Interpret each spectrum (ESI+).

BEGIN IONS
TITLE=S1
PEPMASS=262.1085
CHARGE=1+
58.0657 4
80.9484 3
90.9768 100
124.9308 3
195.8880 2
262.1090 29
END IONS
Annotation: Unassigned. Elutes at 456 s.

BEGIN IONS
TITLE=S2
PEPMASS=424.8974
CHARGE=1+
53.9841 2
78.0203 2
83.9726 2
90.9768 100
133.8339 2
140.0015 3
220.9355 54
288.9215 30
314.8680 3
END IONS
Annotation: Not annotated. Elutes at 457 s.

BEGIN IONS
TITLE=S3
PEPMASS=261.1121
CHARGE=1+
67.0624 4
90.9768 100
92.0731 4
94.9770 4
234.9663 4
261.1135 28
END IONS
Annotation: No annotation. Elutes at 457 s.

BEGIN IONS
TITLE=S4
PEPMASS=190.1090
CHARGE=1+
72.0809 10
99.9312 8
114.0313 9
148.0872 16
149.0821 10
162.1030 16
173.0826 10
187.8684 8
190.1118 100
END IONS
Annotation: Not annotated. Elutes at 459 s.

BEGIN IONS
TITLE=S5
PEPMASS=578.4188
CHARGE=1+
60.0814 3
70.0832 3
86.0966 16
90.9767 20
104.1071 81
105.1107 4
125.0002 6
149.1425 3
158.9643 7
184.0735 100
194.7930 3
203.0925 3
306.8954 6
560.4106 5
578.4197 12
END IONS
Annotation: Fragments are those of a lysophosphatidylcholine. Mass fits LPC 22:1, C30H60NO7P, as [M+H]+. The chain is known only by its carbons and double bonds. Elutes at 459 s.
Assigned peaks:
m/z 86.0966 C5H12N+
m/z 104.1071 C5H14NO+
m/z 125.0002 C2H6O4P+
m/z 184.0735 C5H15NO4P+
m/z 560.4106 C30H59NO6P+ (H2O lost)
m/z 578.4197 C30H61NO7P+ precursor
